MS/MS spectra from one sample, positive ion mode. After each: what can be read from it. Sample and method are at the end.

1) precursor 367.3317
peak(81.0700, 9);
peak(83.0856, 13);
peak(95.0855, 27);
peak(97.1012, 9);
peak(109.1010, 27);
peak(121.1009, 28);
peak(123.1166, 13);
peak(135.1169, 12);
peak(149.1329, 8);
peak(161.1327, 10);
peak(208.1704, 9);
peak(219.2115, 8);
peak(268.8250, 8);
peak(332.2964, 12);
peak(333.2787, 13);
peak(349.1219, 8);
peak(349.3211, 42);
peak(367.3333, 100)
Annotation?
Tentative composition C22H43N2O2+. Confidence 0.80. Elutes at 11.7 min.
Peaks:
  367.3333 = C22H43N2O2+ (precursor)
  349.3211 = C22H41N2O+ (loss of H2O)
  161.1327 = C12H17+
  149.1329 = C11H17+
  135.1169 = C10H15+
  123.1166 = C9H15+
  121.1009 = C9H13+
  109.1010 = C8H13+
  97.1012 = C7H13+
  95.0855 = C7H11+
  83.0856 = C6H11+
  81.0700 = C6H9+

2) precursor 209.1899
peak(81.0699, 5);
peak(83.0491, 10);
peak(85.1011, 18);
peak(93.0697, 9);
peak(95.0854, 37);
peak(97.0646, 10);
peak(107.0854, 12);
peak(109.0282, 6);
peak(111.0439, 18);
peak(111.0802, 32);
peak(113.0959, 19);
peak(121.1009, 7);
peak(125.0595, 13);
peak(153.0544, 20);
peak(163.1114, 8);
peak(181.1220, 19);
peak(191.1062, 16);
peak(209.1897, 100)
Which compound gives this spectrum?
Ion formula C14H25O+; adduct and structure open. Confidence 1.00. Elutes at 10.7 min.
Peaks:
  209.1897 = C14H25O+ (precursor)
  121.1009 = C9H13+ (loss of C5H12O)
  113.0959 = C7H13O+ (loss of C7H12)
  111.0802 = C7H11O+ (loss of C7H14)
  107.0854 = C8H11+
  97.0646 = C6H9O+
  95.0854 = C7H11+
  93.0697 = C7H9+
  85.1011 = C6H13+
  83.0491 = C5H7O+
  81.0699 = C6H9+

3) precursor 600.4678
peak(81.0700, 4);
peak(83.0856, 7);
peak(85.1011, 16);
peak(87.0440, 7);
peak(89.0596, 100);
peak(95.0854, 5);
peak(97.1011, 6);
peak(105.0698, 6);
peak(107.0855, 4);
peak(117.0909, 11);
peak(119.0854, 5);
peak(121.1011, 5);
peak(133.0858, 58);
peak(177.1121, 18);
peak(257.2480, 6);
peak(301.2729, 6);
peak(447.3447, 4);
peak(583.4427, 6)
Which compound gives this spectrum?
Ion C30H66NO10+, likely [M+NH4]+ of C30H62O10; structure open. Confidence 0.94. Elutes at 10.8 min.
Candidates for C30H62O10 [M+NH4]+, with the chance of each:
  CCCCCCCCCCOCC(C)OCC(C)OCCOCCOCCOCCOCCOCCOCCO 51%
  Polidocanol, CCCCCCCCCCCCOCCOCCOCCOCCOCCOCCOCCOCCOCCO 3%
  not listed 46%
Peaks:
  583.4427 = C30H63O10+ (loss of NH3)
  301.2729 = C18H37O3+
  257.2480 = C16H33O2+
  177.1121 = C8H17O4+
  121.1011 = C9H13+
  119.0854 = C9H11+
  117.0909 = C6H13O2+
  107.0855 = C8H11+
  105.0698 = C8H9+
  97.1011 = C7H13+
  95.0854 = C7H11+
  89.0596 = C4H9O2+
  87.0440 = C4H7O2+
  85.1011 = C6H13+
  83.0856 = C6H11+
  81.0700 = C6H9+

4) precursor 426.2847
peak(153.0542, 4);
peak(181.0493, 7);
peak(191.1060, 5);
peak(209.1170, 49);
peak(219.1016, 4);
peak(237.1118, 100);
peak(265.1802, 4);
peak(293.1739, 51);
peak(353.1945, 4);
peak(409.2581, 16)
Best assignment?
Ion C23H40NO6+, likely [M+NH4]+ of C23H36O6; structure open. Confidence 0.93. Elutes at 10.5 min.
Peaks:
  409.2581 = C23H37O6+ (loss of NH3)
  293.1739 = C17H25O4+
  237.1118 = C13H17O4+
  209.1170 = C12H17O3+
  191.1060 = C12H15O2+
  181.0493 = C9H9O4+

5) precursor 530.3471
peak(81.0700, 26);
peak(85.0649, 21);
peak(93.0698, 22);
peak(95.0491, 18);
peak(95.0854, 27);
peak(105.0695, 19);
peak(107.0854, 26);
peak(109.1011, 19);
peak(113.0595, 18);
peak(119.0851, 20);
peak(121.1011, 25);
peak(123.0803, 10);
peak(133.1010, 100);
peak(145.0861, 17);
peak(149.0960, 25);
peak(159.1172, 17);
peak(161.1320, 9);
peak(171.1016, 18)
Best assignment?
Ion formula C31H48NO6+; adduct and structure open. Confidence 0.97. Elutes at 10.9 min.
Peaks:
  171.1016 = C9H15O3+
  161.1320 = C12H17+
  159.1172 = C12H15+
  149.0960 = C10H13O+
  123.0803 = C8H11O+
  121.1011 = C9H13+
  119.0851 = C9H11+
  113.0595 = C6H9O2+
  109.1011 = C8H13+
  107.0854 = C8H11+
  105.0695 = C8H9+
  95.0854 = C7H11+
  95.0491 = C6H7O+
  93.0698 = C7H9+
  85.0649 = C5H9O+
  81.0700 = C6H9+

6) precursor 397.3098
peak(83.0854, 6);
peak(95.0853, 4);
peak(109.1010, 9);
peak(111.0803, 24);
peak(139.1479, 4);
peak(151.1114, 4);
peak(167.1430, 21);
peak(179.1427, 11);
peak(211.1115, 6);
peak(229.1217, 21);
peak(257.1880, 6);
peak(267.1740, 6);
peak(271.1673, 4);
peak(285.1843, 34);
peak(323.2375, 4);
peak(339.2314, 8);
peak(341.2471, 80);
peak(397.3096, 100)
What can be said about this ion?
Tentative composition C27H41O2+. Confidence 0.85. Elutes at 11.8 min.
Peaks:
  397.3096 = C27H41O2+ (precursor)
  341.2471 = C23H33O2+ (loss of C4H8)
  339.2314 = C23H31O2+ (loss of C4H10)
  323.2375 = C23H31O+ (loss of C4H10O)
  285.1843 = C19H25O2+
  267.1740 = C19H23O+
  229.1217 = C15H17O2+
  211.1115 = C15H15O+
  179.1427 = C12H19O+
  167.1430 = C11H19O+
  151.1114 = C10H15O+
  139.1479 = C10H19+
  111.0803 = C7H11O+
  109.1010 = C8H13+
  95.0853 = C7H11+
  83.0854 = C6H11+

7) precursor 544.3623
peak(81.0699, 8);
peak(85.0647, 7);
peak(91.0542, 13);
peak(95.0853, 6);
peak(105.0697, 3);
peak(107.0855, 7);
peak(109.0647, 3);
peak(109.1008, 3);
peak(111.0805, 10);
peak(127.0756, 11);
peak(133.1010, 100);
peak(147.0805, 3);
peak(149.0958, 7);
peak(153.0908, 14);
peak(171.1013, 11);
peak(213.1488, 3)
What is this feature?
Tentative composition C32H50NO6+. Confidence 0.75. Elutes at 11.3 min.
Peaks:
  171.1013 = C9H15O3+
  153.0908 = C9H13O2+
  149.0958 = C10H13O+
  127.0756 = C7H11O2+
  111.0805 = C7H11O+
  107.0855 = C8H11+
  95.0853 = C7H11+
  91.0542 = C7H7+
  85.0647 = C5H9O+
  81.0699 = C6H9+

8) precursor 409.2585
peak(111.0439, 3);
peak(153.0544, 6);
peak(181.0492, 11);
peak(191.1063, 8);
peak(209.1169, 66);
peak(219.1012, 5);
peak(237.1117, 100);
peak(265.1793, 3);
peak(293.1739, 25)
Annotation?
Tentative composition C23H37O6+. Confidence 0.85. Elutes at 10.5 min.
Peaks:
  293.1739 = C17H25O4+
  237.1117 = C13H17O4+
  219.1012 = C13H15O3+
  209.1169 = C12H17O3+
  191.1063 = C12H15O2+
  181.0492 = C9H9O4+
  153.0544 = C8H9O3+

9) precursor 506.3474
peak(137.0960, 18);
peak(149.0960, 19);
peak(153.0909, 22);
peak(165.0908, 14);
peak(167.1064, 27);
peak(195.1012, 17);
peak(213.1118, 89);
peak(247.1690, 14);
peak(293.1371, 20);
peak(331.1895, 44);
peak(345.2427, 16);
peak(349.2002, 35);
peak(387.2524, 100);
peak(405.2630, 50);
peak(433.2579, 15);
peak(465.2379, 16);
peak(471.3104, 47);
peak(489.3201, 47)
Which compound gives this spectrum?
Ion C29H48NO6+, likely [M+NH4]+ of C29H44O6; structure open. Confidence 0.97. Elutes at 10.8 min.
Peaks:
  489.3201 = C29H45O6+ (loss of NH3)
  471.3104 = C29H43O5+ (loss of H2O + NH3)
  433.2579 = C25H37O6+ (loss of C4H11N)
  405.2630 = C24H37O5+
  387.2524 = C24H35O4+
  349.2002 = C20H29O5+
  345.2427 = C22H33O3+
  331.1895 = C20H27O4+
  293.1371 = C16H21O5+
  247.1690 = C16H23O2+
  213.1118 = C11H17O4+
  195.1012 = C11H15O3+
  167.1064 = C10H15O2+
  165.0908 = C10H13O2+
  153.0909 = C9H13O2+
  149.0960 = C10H13O+
  137.0960 = C9H13O+

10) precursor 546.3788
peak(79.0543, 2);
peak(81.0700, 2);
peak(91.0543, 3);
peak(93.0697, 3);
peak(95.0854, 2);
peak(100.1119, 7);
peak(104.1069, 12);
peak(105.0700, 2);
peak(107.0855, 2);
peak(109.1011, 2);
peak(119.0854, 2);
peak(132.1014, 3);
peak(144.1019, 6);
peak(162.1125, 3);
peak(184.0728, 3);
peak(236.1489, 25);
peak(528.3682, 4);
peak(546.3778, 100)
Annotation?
[M+H]+ of LDGTS 22:6, C32H51NO6 (rule-based lipid annotation). Elutes at 10.2 min.
Peaks:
  546.3778 = C32H52NO6+ (precursor)
  528.3682 = C32H50NO5+ (loss of H2O)
  236.1489 = C10H22NO5+
  162.1125 = C7H16NO3+
  144.1019 = C7H14NO2+
  132.1014 = C6H14NO2+
  119.0854 = C9H11+
  109.1011 = C8H13+
  107.0855 = C8H11+
  105.0700 = C8H9+
  100.1119 = C6H14N+
  95.0854 = C7H11+
  93.0697 = C7H9+
  91.0543 = C7H7+
  81.0700 = C6H9+
  79.0543 = C6H7+

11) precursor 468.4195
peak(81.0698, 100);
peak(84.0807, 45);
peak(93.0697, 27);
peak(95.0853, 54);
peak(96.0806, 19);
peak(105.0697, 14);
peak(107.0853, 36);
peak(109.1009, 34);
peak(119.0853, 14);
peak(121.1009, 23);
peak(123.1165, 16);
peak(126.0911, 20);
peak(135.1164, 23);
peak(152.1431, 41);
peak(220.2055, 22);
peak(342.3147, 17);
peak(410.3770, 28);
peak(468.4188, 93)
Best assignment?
Ion C32H54NO+, likely [M+H]+ of C32H53NO; structure open. Class: Prenol lipids. Confidence 0.86. Elutes at 12.9 min.
Peaks:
  468.4188 = C32H54NO+ (precursor)
  410.3770 = C29H48N+ (loss of C3H6O)
  342.3147 = C24H40N+
  220.2055 = C15H26N+
  152.1431 = C10H18N+
  135.1164 = C10H15+
  126.0911 = C7H12NO+
  123.1165 = C9H15+
  121.1009 = C9H13+
  119.0853 = C9H11+
  109.1009 = C8H13+
  107.0853 = C8H11+
  105.0697 = C8H9+
  96.0806 = C6H10N+
  95.0853 = C7H11+
  93.0697 = C7H9+
  84.0807 = C5H10N+
  81.0698 = C6H9+

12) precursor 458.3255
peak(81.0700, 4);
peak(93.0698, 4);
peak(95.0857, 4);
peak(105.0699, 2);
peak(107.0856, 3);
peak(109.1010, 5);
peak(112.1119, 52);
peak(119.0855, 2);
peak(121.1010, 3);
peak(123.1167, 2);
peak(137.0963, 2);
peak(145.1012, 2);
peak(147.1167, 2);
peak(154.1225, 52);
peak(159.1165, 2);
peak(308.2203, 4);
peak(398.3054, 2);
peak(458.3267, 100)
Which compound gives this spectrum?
Ion C28H44NO4+, likely [M+H]+ of C28H43NO4; structure open. Confidence 0.73. Elutes at 10.4 min.
Peaks:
  458.3267 = C28H44NO4+ (precursor)
  398.3054 = C26H40NO2+ (loss of C2H4O2)
  159.1165 = C12H15+
  154.1225 = C9H16NO+
  147.1167 = C11H15+
  121.1010 = C9H13+
  119.0855 = C9H11+
  112.1119 = C7H14N+
  109.1010 = C8H13+
  107.0856 = C8H11+
  105.0699 = C8H9+
  95.0857 = C7H11+
  93.0698 = C7H9+
  81.0700 = C6H9+

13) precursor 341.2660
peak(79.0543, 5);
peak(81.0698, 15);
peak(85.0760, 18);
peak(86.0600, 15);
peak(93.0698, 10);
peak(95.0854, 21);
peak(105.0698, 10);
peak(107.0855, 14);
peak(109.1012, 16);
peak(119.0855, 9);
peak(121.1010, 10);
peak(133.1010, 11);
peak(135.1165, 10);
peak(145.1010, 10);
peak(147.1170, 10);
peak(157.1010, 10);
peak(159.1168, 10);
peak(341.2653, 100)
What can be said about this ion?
Ion C18H38NaO4+, likely [M+Na]+ of C18H38O4; structure open. This ion alone may not settle the call. Confidence 0.90. Elutes at 10.9 min.
Peaks:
  341.2653 = C18H38NaO4+ (precursor)
  147.1170 = C11H15+
  135.1165 = C10H15+
  121.1010 = C9H13+
  119.0855 = C9H11+
  109.1012 = C8H13+
  107.0855 = C8H11+
  105.0698 = C8H9+
  95.0854 = C7H11+
  93.0698 = C7H9+
  81.0698 = C6H9+
  79.0543 = C6H7+

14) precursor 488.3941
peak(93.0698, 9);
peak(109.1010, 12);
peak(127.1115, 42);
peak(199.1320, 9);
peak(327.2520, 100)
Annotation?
Ion formula C27H54NO6+; adduct and structure open. Confidence 1.00. Elutes at 12.4 min.
Peaks:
  327.2520 = C19H35O4+
  199.1320 = C11H19O3+
  127.1115 = C8H15O+
  109.1010 = C8H13+
  93.0698 = C7H9+

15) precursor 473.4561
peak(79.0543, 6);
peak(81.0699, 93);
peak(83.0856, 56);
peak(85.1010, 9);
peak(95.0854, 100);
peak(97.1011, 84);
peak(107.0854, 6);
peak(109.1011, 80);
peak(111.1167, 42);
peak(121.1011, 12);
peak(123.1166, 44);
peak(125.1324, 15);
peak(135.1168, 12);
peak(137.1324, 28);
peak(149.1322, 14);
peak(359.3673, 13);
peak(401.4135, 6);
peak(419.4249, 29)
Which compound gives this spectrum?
Ion C29H61O4+, likely [M+H]+ of C29H60O4; structure open. Confidence 0.99. Elutes at 12.5 min.
Peaks:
  419.4249 = C29H55O+ (loss of 3 H2O)
  401.4135 = C29H53+ (loss of H8O4)
  359.3673 = C26H47+
  149.1322 = C11H17+
  137.1324 = C10H17+
  135.1168 = C10H15+
  125.1324 = C9H17+
  123.1166 = C9H15+
  121.1011 = C9H13+
  111.1167 = C8H15+
  109.1011 = C8H13+
  107.0854 = C8H11+
  97.1011 = C7H13+
  95.0854 = C7H11+
  85.1010 = C6H13+
  83.0856 = C6H11+
  81.0699 = C6H9+
  79.0543 = C6H7+

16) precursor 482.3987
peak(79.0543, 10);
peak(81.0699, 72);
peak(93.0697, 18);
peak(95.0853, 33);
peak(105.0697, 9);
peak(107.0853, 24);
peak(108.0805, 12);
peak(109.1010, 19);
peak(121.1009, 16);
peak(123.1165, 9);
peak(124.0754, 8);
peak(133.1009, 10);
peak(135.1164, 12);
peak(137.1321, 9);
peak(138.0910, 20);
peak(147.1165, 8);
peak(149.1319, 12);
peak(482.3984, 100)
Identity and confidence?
Ion formula C32H52NO2+; adduct and structure open. Confidence 0.95. Elutes at 12.9 min.
Peaks:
  482.3984 = C32H52NO2+ (precursor)
  149.1319 = C11H17+
  147.1165 = C11H15+
  138.0910 = C8H12NO+
  137.1321 = C10H17+
  135.1164 = C10H15+
  124.0754 = C7H10NO+
  123.1165 = C9H15+
  121.1009 = C9H13+
  109.1010 = C8H13+
  108.0805 = C7H10N+
  107.0853 = C8H11+
  105.0697 = C8H9+
  95.0853 = C7H11+
  93.0697 = C7H9+
  81.0699 = C6H9+
  79.0543 = C6H7+

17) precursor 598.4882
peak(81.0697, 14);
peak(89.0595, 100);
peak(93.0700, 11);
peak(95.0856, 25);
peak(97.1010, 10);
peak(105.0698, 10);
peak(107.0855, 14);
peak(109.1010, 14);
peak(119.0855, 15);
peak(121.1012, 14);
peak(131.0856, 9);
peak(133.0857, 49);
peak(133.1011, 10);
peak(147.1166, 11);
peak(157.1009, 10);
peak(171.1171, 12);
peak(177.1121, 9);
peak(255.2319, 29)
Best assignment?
Ion C31H68NO9+, likely [M+NH4]+ of C31H64O9; structure open. Confidence 0.94. Elutes at 11.5 min.
Candidates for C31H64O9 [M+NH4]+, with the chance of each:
  CCCCCCCCCCCCCCCOCCOCCOCCOCCOCCOCCOCCOCCO 35%
  not listed 65%
Peaks:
  255.2319 = C16H31O2+
  171.1171 = C13H15+
  157.1009 = C12H13+
  147.1166 = C11H15+
  131.0856 = C10H11+
  121.1012 = C9H13+
  119.0855 = C9H11+
  109.1010 = C8H13+
  107.0855 = C8H11+
  105.0698 = C8H9+
  97.1010 = C7H13+
  95.0856 = C7H11+
  93.0700 = C7H9+
  81.0697 = C6H9+

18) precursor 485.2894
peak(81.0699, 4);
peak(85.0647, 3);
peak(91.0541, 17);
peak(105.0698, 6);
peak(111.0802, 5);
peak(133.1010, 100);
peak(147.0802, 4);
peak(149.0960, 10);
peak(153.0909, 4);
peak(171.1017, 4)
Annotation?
Level 3: C29H40O6 | [M+H]+ | CCCc1ccc(C2OC(C(O)CO)C3OC(c4ccc(CCC)cc4)OC(CCC)C3O2)cc1 or isomer. Elutes at 10.8 min.
Peaks:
  153.0909 = C9H13O2+
  149.0960 = C10H13O+
  147.0802 = C10H11O+
  111.0802 = C7H11O+
  105.0698 = C8H9+
  91.0541 = C7H7+

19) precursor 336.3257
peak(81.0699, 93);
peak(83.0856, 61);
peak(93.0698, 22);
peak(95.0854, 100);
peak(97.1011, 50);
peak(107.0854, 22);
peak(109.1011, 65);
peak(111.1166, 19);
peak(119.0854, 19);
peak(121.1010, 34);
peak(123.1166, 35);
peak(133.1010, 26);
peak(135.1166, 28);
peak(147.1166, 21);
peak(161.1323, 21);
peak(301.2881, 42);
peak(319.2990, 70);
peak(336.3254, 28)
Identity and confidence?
Ion formula C22H42NO+; adduct and structure open. Confidence 0.99. Elutes at 11.7 min.
Peaks:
  336.3254 = C22H42NO+ (precursor)
  319.2990 = C22H39O+ (loss of NH3)
  301.2881 = C22H37+ (loss of H2O + NH3)
  161.1323 = C12H17+
  147.1166 = C11H15+
  135.1166 = C10H15+
  123.1166 = C9H15+
  121.1010 = C9H13+
  119.0854 = C9H11+
  111.1166 = C8H15+
  109.1011 = C8H13+
  107.0854 = C8H11+
  97.1011 = C7H13+
  95.0854 = C7H11+
  93.0698 = C7H9+
  83.0856 = C6H11+
  81.0699 = C6H9+

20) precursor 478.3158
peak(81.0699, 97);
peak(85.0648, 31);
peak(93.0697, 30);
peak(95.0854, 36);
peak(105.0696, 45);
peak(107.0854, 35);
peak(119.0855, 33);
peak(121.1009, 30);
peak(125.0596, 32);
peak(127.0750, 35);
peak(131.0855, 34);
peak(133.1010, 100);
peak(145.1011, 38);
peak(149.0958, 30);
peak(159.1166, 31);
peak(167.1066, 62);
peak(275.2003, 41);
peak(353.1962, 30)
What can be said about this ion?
Ion formula C27H44NO6+; adduct and structure open. Confidence 0.99. Elutes at 10.4 min.
Peaks:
  353.1962 = C19H29O6+
  275.2003 = C18H27O2+
  167.1066 = C10H15O2+
  159.1166 = C12H15+
  149.0958 = C10H13O+
  131.0855 = C10H11+
  127.0750 = C7H11O2+
  125.0596 = C7H9O2+
  121.1009 = C9H13+
  119.0855 = C9H11+
  107.0854 = C8H11+
  105.0696 = C8H9+
  95.0854 = C7H11+
  93.0697 = C7H9+
  85.0648 = C5H9O+
  81.0699 = C6H9+

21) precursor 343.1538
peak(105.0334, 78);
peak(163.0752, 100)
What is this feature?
Ion formula C20H23O5+; adduct and structure open. Confidence 1.00. Elutes at 10.4 min.
Peaks:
  163.0752 = C10H11O2+
  105.0334 = C7H5O+

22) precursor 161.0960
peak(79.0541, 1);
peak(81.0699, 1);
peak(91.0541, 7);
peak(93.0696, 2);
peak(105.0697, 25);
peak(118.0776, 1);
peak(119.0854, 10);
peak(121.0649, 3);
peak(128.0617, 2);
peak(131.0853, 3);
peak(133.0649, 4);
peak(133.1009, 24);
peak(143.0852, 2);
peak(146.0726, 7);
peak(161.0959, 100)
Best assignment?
Ion formula C11H13O+; adduct and structure open. Confidence 1.00. Elutes at 10.4 min.
Peaks:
  161.0959 = C11H13O+ (precursor)
  146.0726 = C10H10O+•
  143.0852 = C11H11+ (loss of H2O)
  133.0649 = C9H9O+ (loss of C2H4)
  131.0853 = C10H11+ (loss of CH2O)
  121.0649 = C8H9O+ (loss of C3H4)
  119.0854 = C9H11+ (loss of C2H2O)
  105.0697 = C8H9+ (loss of C3H4O)
  93.0696 = C7H9+ (loss of C4H4O)
  91.0541 = C7H7+ (loss of C4H6O)

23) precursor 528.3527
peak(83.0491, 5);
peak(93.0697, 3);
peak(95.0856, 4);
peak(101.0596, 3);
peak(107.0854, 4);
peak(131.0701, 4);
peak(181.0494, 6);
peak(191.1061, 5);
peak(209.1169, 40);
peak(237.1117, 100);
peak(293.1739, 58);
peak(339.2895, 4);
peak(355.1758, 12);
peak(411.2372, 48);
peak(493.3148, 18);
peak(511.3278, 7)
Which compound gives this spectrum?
Ion formula C28H50NO8+; adduct and structure open. Confidence 0.98. Elutes at 10.7 min.
Peaks:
  493.3148 = C28H45O7+ (loss of H2O + NH3)
  411.2372 = C22H35O7+
  355.1758 = C18H27O7+
  293.1739 = C17H25O4+
  237.1117 = C13H17O4+
  209.1169 = C12H17O3+
  191.1061 = C12H15O2+
  181.0494 = C9H9O4+
  131.0701 = C6H11O3+
  83.0491 = C5H7O+
